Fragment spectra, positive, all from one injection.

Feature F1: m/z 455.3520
455.3503	100	precursor
437.3408	41	C30H45O2+ loss of H2O
397.3087	13	C27H41O2+ loss of C3H6O
413.3028	11	C27H41O3+ loss of C3H6
438.3448	10
161.1320	9
187.1473	9	C14H19+
201.1625	8	C15H21+
199.1477	8	C15H19+
175.1472	7	C13H19+
205.1583	7	C14H21O+
109.1005	6	C8H13+
173.1317	6	C13H17+
217.1588	6
147.1164	5	C11H15+
379.2975	5	C27H39O+ loss of C3H8O2
191.1422	5	C13H19O+
121.1003	5
189.1620	5	C14H21+
293.2272	5
135.1170	4	C10H15+
159.1174	4
421.3441	4
419.3302	4	C30H43O+ loss of 2 H2O
193.1580	4	C13H21O+
311.2367	4	C22H31O+
149.1306	3
231.1745	3
Interpretation: The ion is C30H47O3+. Confidence 0.98. tR 477 s.

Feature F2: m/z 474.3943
439.3561	100	C30H47O2+ loss of H2O + NH3
440.3589	25
421.3451	19	C30H45O+ loss of 2 H2O + NH3
273.2195	10	C19H29O+
457.3646	7	C30H49O3+ loss of NH3
109.1006	6	C8H13+
422.3477	4
Interpretation: Ion C30H52NO3+, likely [M+NH4]+ of C30H48O3; structure open. Confidence 0.99. tR 518 s.

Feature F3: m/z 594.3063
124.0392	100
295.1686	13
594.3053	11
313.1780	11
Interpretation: Not annotated. tR 502 s.

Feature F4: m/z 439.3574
439.3560	100	precursor
421.3454	52	C30H45O+ loss of H2O
403.3328	12	C30H43+ loss of 2 H2O
161.1315	12
422.3490	11
175.1480	10	C13H19+
109.1006	9	C8H13+
243.2090	9	C18H27+
397.3095	8	C27H41O2+ loss of C3H6
189.1625	7	C14H21+
217.1936	6	C16H25+
217.1583	6	C15H21O+
187.1476	6	C14H19+
147.1164	6	C11H15+
201.1624	6	C15H21+
199.1468	6	C15H19+
205.1586	5
173.1322	5	C13H17+
179.1417	5	C12H19O+
215.1776	5	C16H23+
149.1320	5	C11H17+
207.1743	4
203.1785	4	C15H23+
135.1164	4	C10H15+
193.1588	4
121.1004	4
339.2669	4	C24H35O+
221.1531	4	C14H21O2+
Interpretation: The ion is C30H47O2+. Confidence 1.00. tR 515 s.

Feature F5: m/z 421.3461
421.3462	100	precursor
403.3351	36	C30H43+ loss of H2O
109.1005	28	C8H13+
243.2105	11	C18H27+
193.1577	10	C13H21O+
404.3361	8
191.1432	8
379.2981	6	C27H39O+ loss of C3H6
205.1597	5
161.1326	5
173.1307	5	C13H17+
201.1645	4
135.1164	4	C10H15+
187.1474	4	C14H19+
123.1164	4	C9H15+
199.1460	4	C15H19+
311.2346	4	C22H31O+
217.1584	4	C15H21O+
281.2256	3	C21H29+
217.1953	3
229.1934	3	C17H25+
121.1000	3
175.1476	3	C13H19+
267.2092	3	C20H27+
147.1153	3	C11H15+
361.2883	3	C27H37+ loss of C3H8O
95.0847	3	C7H11+
215.1787	3	C16H23+
Interpretation: The ion is C30H45O+. Confidence 1.00. tR 494 s.

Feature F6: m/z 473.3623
473.3605	100	precursor
455.3500	57	C30H47O3+ loss of H2O
397.3087	34	C27H41O2+ loss of C3H8O2
437.3385	26	C30H45O2+ loss of 2 H2O
439.3539	23
175.1470	20	C13H19+
379.2996	16
109.1013	15	C8H13+
201.1642	14
187.1481	13	C14H19+
205.1588	12
193.1575	12	C13H21O+
173.1312	12	C13H17+
456.3543	12
177.1640	11
121.1012	11
135.1168	11	C10H15+
147.1161	11	C11H15+
305.2473	10	C20H33O2+
107.0856	10	C8H11+
161.1328	10
149.1320	9	C11H17+
454.3377	9
119.0859	8	C9H11+
203.1431	8
438.3423	8
203.1820	8
133.0986	7
Interpretation: The ion is C30H49O4+. Confidence 1.00. tR 478 s.

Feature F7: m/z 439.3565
439.3554	100	precursor
421.3436	12	C30H45O+ loss of H2O
109.1007	5	C8H13+
121.1005	4
422.3505	4	C30H46O+•
207.1733	3	C14H23O+
217.1931	3	C16H25+
187.1485	3
189.1638	3
403.3368	3
175.1478	2	C13H19+
193.1594	2
173.1313	2	C13H17+
221.1514	2	C14H21O2+
203.1416	2	C14H19O+
357.2779	2	C24H37O2+ loss of C6H10
203.1809	2
201.1643	2
161.1311	2
149.1308	2	C11H17+
379.3020	2
420.3329	2
215.1794	2
95.0851	2	C7H11+
107.0847	2	C8H11+
217.1564	2
147.1162	2	C11H15+
205.1548	1
Interpretation: The ion is C30H47O2+. Confidence 1.00. tR 476 s.

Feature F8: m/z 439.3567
439.3563	100	precursor
421.3453	25	C30H45O+ loss of H2O
422.3517	6	C30H46O+•
175.1469	5	C13H19+
339.2671	5	C24H35O+
109.1011	5	C8H13+
121.1001	3
403.3302	3
161.1317	2
257.1870	2
217.1957	2
107.0839	2
235.1693	1
149.1314	1	C11H17+
147.1155	1	C11H15+
309.2178	1
227.1790	1	C17H23+
285.2211	1	C20H29O+
135.1197	1
179.1421	1	C12H19O+
133.1012	1
201.1624	1	C15H21+
163.1466	1	C12H19+
173.1311	1	C13H17+
423.3554	1
203.1428	1	C14H19O+
139.1123	1
95.0845	1	C7H11+
Interpretation: The ion is C30H47O2+. Confidence 0.98. tR 508 s.

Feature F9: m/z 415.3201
415.3192	100	precursor
397.3069	39	C27H41O2+ loss of H2O
398.3114	7
187.1489	7
379.2992	5	C27H39O+ loss of 2 H2O
189.1654	5
273.2205	5	C19H29O+
247.2033	4	C17H27O+
159.1165	4	C12H15+
173.1331	4
133.1040	3
169.1180	3
137.0983	3
255.2055	3
165.1245	3
135.0774	3
161.0558	3
227.1760	3
175.1465	3	C13H19+
121.0998	3
269.1159	3
235.1532	3
119.0804	3
119.0713	2
171.0789	2	C12H11O+
361.2994	2
243.1780	2
327.1631	2
Interpretation: The ion is C27H43O3+. Confidence 1.00. tR 490 s.

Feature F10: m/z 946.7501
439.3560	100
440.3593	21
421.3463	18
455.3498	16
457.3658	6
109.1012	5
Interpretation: No confident match or formula. tR 519 s.

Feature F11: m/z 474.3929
439.3556	100	C30H47O2+ loss of H2O + NH3
421.3453	35	C30H45O+ loss of 2 H2O + NH3
440.3573	24
109.1004	9	C8H13+
422.3473	8
457.3641	7	C30H49O3+ loss of NH3
273.2209	6	C19H29O+
456.3556	6
438.3411	5
474.3859	5	precursor
Interpretation: Ion C30H52NO3+, likely [M+NH4]+ of C30H48O3; structure open. Confidence 0.98. tR 515 s.

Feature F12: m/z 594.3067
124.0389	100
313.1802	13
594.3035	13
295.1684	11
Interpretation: Not annotated. tR 500 s.

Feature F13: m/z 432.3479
415.3194	100	C27H43O3+ loss of NH3
397.3094	44	C27H41O2+ loss of H2O + NH3
189.1638	32
209.1522	27	C13H21O2+
207.1753	24
416.3255	18
432.3426	18	precursor
275.1997	17	C18H27O2+
191.1444	14
379.2971	13	C27H39O+ loss of 2 H2O + NH3
119.0851	10	C9H11+
147.1157	9	C11H15+
184.0743	8	C12H10NO+
415.3798	6
413.3069	5
187.1488	5
398.3089	5
414.3065	4
165.1276	4
345.1691	4
Interpretation: Ion C27H46NO3+, likely [M+NH4]+ of C27H42O3; structure open. Confidence 0.95. tR 480 s.

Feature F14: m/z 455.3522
455.3507	100	precursor
437.3396	14	C30H45O2+ loss of H2O
397.3081	12	C27H41O2+ loss of C3H6O
379.2985	10	C27H39O+ loss of C3H8O2
161.1321	5
438.3431	4
421.3455	4
121.1004	4
175.1473	4	C13H19+
109.0999	3	C8H13+
439.3559	3
395.2942	3	C27H39O2+ loss of C3H8O
217.1577	3	C15H21O+
201.1620	3	C15H21+
225.1624	3	C17H21+
339.2720	3
199.1465	3	C15H19+
147.1167	3	C11H15+
173.1330	2
205.1575	2	C14H21O+
135.1165	2	C10H15+
187.1476	2	C14H19+
191.1429	2	C13H19O+
398.3155	2	C27H42O2+•
243.1740	2	C17H23O+
177.1634	2	C13H21+
403.3353	2
159.1170	2
Interpretation: The ion is C30H47O3+. Confidence 1.00. tR 507 s.

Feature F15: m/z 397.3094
397.3083	100	precursor
379.2967	73	C27H39O+ loss of H2O
219.1741	47	C15H23O+
313.2508	42	C22H33O+ loss of C5H8O
177.1264	30	C12H17O+
205.1555	26
175.1480	24	C13H19+
295.2410	21	C22H31+
361.2884	17	C27H37+ loss of 2 H2O
187.1465	11	C14H19+
201.1622	11	C15H21+
161.1311	11
217.1573	10	C15H21O+
159.1169	10	C12H15+
191.1428	10	C13H19O+
173.1327	10
199.1464	9	C15H19+
380.2975	9
147.1177	9
149.1319	9	C11H17+
119.0834	8
189.1620	8	C14H21+
223.1703	8
193.1587	8
121.1009	7
203.1798	7
314.2514	7
197.1347	6
Interpretation: The ion is C27H41O2+. Confidence 1.00. tR 521 s.

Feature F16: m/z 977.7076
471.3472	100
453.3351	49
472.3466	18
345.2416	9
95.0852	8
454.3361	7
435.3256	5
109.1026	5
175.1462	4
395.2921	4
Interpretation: Unassigned. tR 485 s.

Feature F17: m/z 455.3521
455.3506	100	precursor
437.3400	34	C30H45O2+ loss of H2O
421.3440	22
397.3084	22	C27H41O2+ loss of C3H6O
379.2974	13	C27H39O+ loss of C3H8O2
161.1320	13
413.3027	9	C27H41O3+ loss of C3H6
438.3432	9
175.1468	8	C13H19+
339.2668	8	C24H35O+
187.1475	7	C14H19+
217.1580	7	C15H21O+
403.3336	7
199.1472	6	C15H19+
173.1327	6
201.1628	6	C15H21+
109.1010	6	C8H13+
398.3113	5
191.1426	5	C13H19O+
159.1160	5	C12H15+
361.2892	5
439.3527	5
313.2518	5	C22H33O+
205.1575	5	C14H21O+
121.1000	5
135.1158	5	C10H15+
422.3459	5
219.1730	5	C15H23O+
Interpretation: The ion is C30H47O3+. Confidence 1.00. tR 520 s.

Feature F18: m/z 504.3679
487.3403	100	C30H47O5+ loss of NH3
347.2210	80	C21H31O4+
469.3263	71
453.3372	31
504.3684	30	precursor
191.1071	25
181.0851	22	C10H13O3+
435.3237	20
109.1005	19	C8H13+
488.3424	17
135.1171	12
470.3324	11
161.1323	11
121.0998	11
263.1278	10	C18H17NO+•
175.1496	10
443.3122	10	C28H43O4+ loss of C2H7NO
273.2608	10
451.3242	9
95.0856	9	C7H11+
133.1005	9
159.1141	9
163.1495	9
348.2276	9
149.1320	9	C11H17+
192.1081	9
123.1161	8	C9H15+
313.2156	8	C21H29O2+
Interpretation: Ion C30H50NO5+, likely [M+NH4]+ of C30H46O5; structure open. Confidence 0.95. tR 513 s.

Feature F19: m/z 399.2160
311.1631	100	C20H23O3+ loss of C4H8O2
281.1519	33	C19H21O2+
293.1499	30
329.1755	23
399.2172	19	precursor
257.1177	14
171.1368	13	C10H19O2+
312.1675	13
253.1222	12
265.1567	12	C19H21O+
267.1433	10
363.1934	10	C24H27O3+ loss of 2 H2O
283.1661	10
299.1591	9
380.3083	9
163.0757	8
275.1483	8
381.2803	7
225.0952	7
277.1596	7
330.1743	6
223.1091	6
225.1248	6
269.1159	6	C17H17O3+
133.0648	6	C9H9O+
241.1239	6
381.2067	6
237.1302	5
Interpretation: The ion is C24H31O5+. Confidence 0.98. tR 497 s.

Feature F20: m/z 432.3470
415.3200	100	C27H43O3+ loss of NH3
189.1640	57
207.1739	43	C14H23O+
209.1537	36
432.3454	35	precursor
275.2006	30
416.3225	22
397.3087	20	C27H41O2+ loss of H2O + NH3
191.1429	13	C13H19O+
379.2986	11	C27H39O+ loss of 2 H2O + NH3
119.0850	10	C9H11+
147.1171	10
173.1319	5	C13H17+
398.3141	5
163.1475	4	C12H19+
Interpretation: Ion C27H46NO3+, likely [M+NH4]+ of C27H42O3; structure open. Confidence 0.97. tR 497 s.

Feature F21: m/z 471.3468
471.3452	100	precursor
453.3350	87	C30H45O3+ loss of H2O
454.3372	18
435.3244	16	C30H43O2+ loss of 2 H2O
367.2634	16
109.1012	14	C8H13+
437.3385	13
419.3295	13
291.2082	11
175.1478	10	C13H19+
309.2212	9
121.1012	9
95.0842	8	C7H11+
173.1305	8	C13H17+
217.1605	7
133.1009	7
377.2836	7	C27H37O+ loss of C3H10O3
147.1177	7
197.1327	6
161.1307	6
187.1501	6
223.1492	6
199.1456	6
395.2924	6	C27H39O2+ loss of C3H8O2
149.1302	6
135.1158	5	C10H15+
159.1142	5
201.1677	5
Interpretation: The ion is C30H47O4+. Confidence 1.00. tR 479 s.

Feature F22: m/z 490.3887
455.3509	100	C30H47O3+ loss of H2O + NH3
437.3401	21	C30H45O2+ loss of 2 H2O + NH3
456.3539	20
397.3078	20	C27H41O2+ loss of C3H11NO2
439.3553	18
175.1472	15	C13H19+
379.3003	13
193.1592	10
205.1591	9
187.1470	9	C14H19+
161.1320	9
473.3572	9
191.1435	8
421.3456	7
201.1633	7	C15H21+
199.1493	7
135.1169	6	C10H15+
173.1327	6
203.1446	6
147.1167	5	C11H15+
121.1015	5
438.3434	5
217.1581	5	C15H21O+
107.0843	5	C8H11+
109.1002	5	C8H13+
490.3846	5	precursor
177.1606	5
413.3038	5	C27H41O3+ loss of C3H11NO
Interpretation: Ion C30H52NO4+, likely [M+NH4]+ of C30H48O4; structure open. Confidence 0.98. tR 472 s.

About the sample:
Sample origin: Euphorbia amygdaloides
MS platform: Maxis II q-TOF
Preparation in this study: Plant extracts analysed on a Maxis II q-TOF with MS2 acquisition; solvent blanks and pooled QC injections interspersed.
Project: Various plant parts
Repository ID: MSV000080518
